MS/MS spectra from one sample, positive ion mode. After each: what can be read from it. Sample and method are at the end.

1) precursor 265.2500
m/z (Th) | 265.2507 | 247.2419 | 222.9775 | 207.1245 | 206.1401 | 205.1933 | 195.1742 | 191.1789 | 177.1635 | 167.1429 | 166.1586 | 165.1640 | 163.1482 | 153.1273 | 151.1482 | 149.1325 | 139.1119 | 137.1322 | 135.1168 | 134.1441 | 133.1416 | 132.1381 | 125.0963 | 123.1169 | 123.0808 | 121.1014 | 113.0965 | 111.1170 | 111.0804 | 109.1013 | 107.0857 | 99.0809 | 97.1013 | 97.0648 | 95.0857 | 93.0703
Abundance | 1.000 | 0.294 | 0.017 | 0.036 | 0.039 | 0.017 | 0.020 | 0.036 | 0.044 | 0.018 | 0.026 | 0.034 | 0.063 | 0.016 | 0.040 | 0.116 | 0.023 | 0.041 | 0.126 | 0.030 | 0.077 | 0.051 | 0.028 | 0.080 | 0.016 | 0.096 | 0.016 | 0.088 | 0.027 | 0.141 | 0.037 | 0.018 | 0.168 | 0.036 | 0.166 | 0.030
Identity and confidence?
Composition C18H33O+; not identified further. Likely class: Fatty Acyls. Estimated probability 1.00. tR 28.1 min.

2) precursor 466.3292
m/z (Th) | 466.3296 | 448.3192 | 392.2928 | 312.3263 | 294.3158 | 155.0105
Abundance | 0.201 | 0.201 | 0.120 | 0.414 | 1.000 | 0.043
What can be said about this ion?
C23H49NO6P+; most likely C23H48NO6P as [M+H]+. No structure assigned. Likely class: Glycerophospholipids. Estimated probability 0.98. tR 27.2 min.

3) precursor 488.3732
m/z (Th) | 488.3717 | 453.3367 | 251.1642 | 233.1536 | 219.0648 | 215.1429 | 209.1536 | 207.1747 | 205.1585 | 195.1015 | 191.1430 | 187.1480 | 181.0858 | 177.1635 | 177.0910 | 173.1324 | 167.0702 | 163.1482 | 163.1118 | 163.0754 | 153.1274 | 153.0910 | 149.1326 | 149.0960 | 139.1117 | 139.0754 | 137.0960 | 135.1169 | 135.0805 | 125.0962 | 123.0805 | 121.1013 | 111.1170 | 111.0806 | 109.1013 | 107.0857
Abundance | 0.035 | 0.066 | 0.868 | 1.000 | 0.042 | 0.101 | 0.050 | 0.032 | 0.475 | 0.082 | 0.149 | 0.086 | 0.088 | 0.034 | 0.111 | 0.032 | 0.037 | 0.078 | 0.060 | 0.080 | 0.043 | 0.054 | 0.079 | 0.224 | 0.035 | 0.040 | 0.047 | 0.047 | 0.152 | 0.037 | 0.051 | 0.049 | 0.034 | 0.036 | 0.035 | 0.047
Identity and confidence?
Peaks explained: 251.1642 C15H23O3+, 233.1536 C15H21O2+, 205.1585 C14H21O+. C30H50NO4+; most likely C30H46O4 as [M+NH4]+. No structure assigned. Estimated probability 0.97. tR 29.9 min.

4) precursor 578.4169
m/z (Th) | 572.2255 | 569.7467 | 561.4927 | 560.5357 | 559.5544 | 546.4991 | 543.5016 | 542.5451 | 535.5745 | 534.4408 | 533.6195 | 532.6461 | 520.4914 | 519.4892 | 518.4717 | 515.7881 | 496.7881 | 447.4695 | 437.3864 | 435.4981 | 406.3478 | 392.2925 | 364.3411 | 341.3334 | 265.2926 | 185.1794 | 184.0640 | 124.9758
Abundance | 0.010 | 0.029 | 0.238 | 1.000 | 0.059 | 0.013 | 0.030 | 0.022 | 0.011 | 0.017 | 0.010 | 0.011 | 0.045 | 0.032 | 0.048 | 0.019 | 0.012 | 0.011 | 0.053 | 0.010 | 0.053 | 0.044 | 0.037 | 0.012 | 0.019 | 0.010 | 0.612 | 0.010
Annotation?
No annotation. tR 28.3 min.

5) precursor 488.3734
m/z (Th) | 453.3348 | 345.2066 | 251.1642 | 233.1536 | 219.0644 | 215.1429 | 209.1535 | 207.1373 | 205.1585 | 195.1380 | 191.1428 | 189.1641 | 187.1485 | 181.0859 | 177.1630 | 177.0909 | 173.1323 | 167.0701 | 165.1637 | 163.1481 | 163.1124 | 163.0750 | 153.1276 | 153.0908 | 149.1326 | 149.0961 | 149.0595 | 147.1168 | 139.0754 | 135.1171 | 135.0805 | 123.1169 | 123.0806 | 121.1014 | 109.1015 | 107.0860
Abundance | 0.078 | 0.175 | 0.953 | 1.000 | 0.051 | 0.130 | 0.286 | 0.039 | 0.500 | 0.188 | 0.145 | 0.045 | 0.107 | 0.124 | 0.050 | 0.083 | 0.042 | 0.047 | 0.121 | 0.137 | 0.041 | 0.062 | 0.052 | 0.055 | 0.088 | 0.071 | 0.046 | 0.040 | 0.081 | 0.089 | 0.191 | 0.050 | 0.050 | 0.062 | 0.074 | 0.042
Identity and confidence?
C30H50NO4+; most likely C30H46O4 as [M+NH4]+. No structure assigned. Estimated probability 0.98. tR 30.9 min.

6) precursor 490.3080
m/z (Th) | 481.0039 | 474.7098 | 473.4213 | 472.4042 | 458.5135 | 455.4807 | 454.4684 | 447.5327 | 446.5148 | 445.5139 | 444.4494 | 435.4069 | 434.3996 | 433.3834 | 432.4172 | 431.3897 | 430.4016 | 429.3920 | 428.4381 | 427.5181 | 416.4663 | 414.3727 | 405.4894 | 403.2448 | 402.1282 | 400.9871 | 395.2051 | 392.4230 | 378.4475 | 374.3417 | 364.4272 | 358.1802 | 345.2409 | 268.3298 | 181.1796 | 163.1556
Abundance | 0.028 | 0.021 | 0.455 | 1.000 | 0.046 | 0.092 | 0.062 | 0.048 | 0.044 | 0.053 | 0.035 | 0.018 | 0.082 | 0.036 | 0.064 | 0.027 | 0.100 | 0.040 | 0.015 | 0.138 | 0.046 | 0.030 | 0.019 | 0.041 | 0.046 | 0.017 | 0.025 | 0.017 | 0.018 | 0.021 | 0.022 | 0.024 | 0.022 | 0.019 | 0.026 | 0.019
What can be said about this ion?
No confident match or formula. tR 28.5 min.

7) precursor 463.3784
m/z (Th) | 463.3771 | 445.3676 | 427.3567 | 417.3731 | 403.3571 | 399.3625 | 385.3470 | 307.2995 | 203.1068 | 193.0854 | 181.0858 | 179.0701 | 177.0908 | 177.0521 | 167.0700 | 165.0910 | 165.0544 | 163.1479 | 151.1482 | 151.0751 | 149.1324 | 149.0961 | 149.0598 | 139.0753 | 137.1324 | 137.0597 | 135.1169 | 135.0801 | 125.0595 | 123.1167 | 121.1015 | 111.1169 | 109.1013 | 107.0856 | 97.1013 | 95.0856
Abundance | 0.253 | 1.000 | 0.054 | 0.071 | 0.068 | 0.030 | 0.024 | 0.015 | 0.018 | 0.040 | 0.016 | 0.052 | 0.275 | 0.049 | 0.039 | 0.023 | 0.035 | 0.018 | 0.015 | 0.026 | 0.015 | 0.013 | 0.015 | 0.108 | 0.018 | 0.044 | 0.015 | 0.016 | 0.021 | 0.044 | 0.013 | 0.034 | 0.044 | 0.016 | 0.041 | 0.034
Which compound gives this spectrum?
C29H51O4+; most likely C29H50O4 as [M+H]+. No structure assigned. Estimated probability 0.86. tR 28.1 min.
Structure candidates for C29H50O4 [M+H]+, most likely first: 0.12 CC1=C(C)C(=O)C2(CCC(C)(O)CCCC(C)CCCC(C)CCCC(C)C)OC2(C)C1=O; 0.11 Alpha-Tocospiro A, CC(=O)C1(O)C(C)=C(C)C(=O)C12CCC(C)(CCCC(C)CCCC(C)CCCC(C)C)O2; 0.11 CC1=C(CCC(C)(O)CCCC(C)CCCC(C)CCCC(C)C)C(=O)C2(C)OC2(C)C1=O; 0.05 CC(=O)C12OC(C)(CCCC(C)CCCC(C)CCCC(C)C)CCC1(O)C(=O)C(C)=C2C; 0.03 CC1=C2CCC(C)(CCCC(C)CCCC(C)CCCC(C)C)OC23OC3(C)C(C)(O)C1=O; 0.58 other

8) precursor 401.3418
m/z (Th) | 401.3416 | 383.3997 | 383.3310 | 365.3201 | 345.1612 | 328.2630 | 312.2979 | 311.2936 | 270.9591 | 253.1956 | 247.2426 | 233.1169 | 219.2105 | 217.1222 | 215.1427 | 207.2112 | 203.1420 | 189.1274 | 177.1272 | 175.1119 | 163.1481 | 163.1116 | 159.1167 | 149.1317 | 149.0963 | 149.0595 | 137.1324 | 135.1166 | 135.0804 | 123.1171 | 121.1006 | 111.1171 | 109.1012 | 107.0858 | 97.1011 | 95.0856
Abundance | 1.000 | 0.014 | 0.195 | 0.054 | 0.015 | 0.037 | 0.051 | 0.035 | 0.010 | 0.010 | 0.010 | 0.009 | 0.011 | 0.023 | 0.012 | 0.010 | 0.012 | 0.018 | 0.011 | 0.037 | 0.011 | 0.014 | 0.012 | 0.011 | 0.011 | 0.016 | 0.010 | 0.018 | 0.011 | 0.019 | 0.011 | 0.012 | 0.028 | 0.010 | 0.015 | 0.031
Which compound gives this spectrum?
Composition C27H45O2+; not identified further. Likely class: Steroids and steroid derivatives. Estimated probability 1.00. tR 29.2 min.

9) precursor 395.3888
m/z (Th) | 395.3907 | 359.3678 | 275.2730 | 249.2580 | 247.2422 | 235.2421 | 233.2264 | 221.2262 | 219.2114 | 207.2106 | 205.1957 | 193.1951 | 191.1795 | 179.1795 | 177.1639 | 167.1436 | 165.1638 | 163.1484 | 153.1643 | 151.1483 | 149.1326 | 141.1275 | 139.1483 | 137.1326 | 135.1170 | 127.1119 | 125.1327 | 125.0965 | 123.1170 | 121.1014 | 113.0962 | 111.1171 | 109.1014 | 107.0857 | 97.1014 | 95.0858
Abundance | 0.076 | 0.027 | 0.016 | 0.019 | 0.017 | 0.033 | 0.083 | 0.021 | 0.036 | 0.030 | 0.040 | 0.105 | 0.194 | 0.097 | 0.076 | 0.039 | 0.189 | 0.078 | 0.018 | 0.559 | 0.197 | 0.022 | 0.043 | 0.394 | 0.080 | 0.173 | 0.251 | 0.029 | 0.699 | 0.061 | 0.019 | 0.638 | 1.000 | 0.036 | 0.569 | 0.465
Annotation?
C26H51O2+; most likely C26H50O2 as [M+H]+. No structure assigned. Estimated probability 0.81. tR 29.3 min.

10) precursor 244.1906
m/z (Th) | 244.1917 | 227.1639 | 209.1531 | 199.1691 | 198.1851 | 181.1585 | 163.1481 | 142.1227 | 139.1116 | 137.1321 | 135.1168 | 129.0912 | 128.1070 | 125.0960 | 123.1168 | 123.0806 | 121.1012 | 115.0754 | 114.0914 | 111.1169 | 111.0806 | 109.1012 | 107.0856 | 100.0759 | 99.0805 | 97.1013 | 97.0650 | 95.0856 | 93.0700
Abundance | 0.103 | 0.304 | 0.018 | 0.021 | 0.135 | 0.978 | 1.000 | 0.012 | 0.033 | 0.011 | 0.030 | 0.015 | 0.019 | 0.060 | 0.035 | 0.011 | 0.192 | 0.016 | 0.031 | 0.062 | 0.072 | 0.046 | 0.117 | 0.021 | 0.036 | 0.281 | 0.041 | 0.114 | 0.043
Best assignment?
Composition C13H26NO3+; not identified further. Estimated probability 1.00. tR 27.6 min.

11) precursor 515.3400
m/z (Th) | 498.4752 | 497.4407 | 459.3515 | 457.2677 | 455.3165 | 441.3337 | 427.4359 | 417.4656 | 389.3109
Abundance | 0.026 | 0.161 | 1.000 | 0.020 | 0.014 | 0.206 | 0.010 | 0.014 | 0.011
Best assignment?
No confident match or formula. tR 29.7 min.

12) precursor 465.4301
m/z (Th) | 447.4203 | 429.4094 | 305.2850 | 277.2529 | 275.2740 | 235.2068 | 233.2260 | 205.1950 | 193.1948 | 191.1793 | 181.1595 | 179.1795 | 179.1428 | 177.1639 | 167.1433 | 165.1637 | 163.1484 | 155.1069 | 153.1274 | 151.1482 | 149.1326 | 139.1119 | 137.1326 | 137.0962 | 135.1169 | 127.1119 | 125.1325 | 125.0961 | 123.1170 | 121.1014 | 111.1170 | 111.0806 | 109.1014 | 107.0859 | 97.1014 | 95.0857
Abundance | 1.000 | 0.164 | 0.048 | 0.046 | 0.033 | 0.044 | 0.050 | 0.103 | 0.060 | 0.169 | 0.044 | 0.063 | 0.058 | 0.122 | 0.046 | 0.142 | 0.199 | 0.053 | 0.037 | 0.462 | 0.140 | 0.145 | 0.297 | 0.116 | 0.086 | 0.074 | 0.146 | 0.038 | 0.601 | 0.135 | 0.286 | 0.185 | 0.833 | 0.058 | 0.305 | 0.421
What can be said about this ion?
Fragments: 447.4203 C30H55O2+, 123.1170 C9H15+, 109.1014 C8H13+. Composition C30H57O3+; not identified further. Estimated probability 0.97. tR 30.8 min.

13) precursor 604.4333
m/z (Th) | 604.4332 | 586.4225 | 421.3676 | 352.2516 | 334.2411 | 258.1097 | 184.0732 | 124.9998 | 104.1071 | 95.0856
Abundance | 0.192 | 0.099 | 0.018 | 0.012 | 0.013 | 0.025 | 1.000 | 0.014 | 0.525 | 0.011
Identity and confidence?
lysophosphatidylcholine; LPC 24:2; C32H62NO7P; [M+H]+. tR 30.7 min.

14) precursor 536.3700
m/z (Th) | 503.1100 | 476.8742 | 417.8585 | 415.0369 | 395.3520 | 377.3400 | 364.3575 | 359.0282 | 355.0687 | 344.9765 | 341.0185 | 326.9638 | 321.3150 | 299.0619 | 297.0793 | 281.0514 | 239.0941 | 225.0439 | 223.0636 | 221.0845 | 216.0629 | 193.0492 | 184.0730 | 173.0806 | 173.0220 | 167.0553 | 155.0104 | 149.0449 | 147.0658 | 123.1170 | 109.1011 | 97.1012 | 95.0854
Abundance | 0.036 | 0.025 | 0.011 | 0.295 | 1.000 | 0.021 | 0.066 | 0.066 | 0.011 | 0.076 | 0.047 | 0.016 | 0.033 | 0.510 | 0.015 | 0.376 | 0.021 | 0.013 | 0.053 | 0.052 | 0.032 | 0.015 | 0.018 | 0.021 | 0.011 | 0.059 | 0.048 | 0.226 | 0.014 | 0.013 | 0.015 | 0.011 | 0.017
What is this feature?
LPE 22:1, C27H54NO7P, [M+H]+; lysophosphatidylethanolamine by its class-specific fragments. tR 30.0 min.

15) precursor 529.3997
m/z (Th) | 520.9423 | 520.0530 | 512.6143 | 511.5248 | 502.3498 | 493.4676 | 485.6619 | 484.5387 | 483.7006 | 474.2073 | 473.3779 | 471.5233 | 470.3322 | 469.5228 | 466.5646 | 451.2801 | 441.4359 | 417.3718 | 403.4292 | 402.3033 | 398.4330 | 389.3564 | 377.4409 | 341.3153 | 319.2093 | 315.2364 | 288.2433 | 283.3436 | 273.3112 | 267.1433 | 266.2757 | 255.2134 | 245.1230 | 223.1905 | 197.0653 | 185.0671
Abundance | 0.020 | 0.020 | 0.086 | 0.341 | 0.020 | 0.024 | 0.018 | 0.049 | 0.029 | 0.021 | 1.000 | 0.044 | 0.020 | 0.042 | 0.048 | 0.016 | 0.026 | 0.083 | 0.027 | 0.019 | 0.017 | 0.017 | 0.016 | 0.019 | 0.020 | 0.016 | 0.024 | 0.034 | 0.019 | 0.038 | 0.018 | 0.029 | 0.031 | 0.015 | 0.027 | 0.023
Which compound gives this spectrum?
Composition C32H53N2O4+; not identified further. Another ion of the same compound would help confirm this. Estimated probability 0.96. tR 31.0 min.

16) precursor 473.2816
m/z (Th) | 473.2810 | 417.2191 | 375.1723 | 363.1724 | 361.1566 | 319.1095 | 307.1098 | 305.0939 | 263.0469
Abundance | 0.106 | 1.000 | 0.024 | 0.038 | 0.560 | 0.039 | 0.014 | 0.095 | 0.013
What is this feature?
Main product ions: 417.2191 C24H34O4P+, 361.1566 C20H26O4P+, 305.0939 C16H18O4P+. C28H42O4P+; most likely C28H41O4P as [M+H]+. No structure assigned. Likely class: Organic phosphoric acids and derivatives. Estimated probability 0.92. tR 28.3 min.
Structure candidates for C28H41O4P [M+H]+, most likely first: 0.49 CC(C)(C)c1cc2c(c(C(C)(C)C)c1)OP(=O)(O)Oc1c-2cc(C(C)(C)C)cc1C(C)(C)C; 0.03 CCCc1cc2c(c(C(C)(C)C)c1)OP(=O)(O)Oc1c(cc(CCC)cc1C(C)(C)C)CC2; 0.48 other

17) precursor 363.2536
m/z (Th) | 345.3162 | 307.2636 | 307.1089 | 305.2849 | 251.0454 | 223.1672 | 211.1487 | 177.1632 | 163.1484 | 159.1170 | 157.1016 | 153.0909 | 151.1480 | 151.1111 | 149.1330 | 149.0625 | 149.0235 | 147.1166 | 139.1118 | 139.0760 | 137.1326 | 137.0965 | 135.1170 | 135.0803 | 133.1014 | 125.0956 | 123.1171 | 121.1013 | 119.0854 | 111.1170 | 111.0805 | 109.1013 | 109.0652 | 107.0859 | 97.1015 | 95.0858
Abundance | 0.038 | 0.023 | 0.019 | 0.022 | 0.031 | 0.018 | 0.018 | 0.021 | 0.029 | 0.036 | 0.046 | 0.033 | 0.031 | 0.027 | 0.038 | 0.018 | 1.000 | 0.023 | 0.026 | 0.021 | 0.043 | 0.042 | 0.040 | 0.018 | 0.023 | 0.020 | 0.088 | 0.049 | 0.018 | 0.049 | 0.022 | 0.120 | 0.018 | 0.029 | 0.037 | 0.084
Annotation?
C22H35O4+; most likely C22H34O4 as [M+H]+. No structure assigned. Estimated probability 0.96. tR 27.3 min.

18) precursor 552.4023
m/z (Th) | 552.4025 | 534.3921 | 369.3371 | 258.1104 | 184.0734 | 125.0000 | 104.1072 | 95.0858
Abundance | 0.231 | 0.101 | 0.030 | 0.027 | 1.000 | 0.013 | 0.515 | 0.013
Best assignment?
[M+H]+ of LPC 20:0, C28H58NO7P (rule-based lipid annotation). tR 28.7 min.

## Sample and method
Organism or sample type: Mus musculus; MERS coronavirus
Instrument: LTQ Orbitrap Velos
Time: day 2
Method: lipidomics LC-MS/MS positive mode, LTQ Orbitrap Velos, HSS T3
Treatment: icMERS-CoV MA1 infection, 5x10^4 pfu
Dose: 5x10^4 pfu
Strain: C57BL/6J-hDPP4
Material: lung
Title: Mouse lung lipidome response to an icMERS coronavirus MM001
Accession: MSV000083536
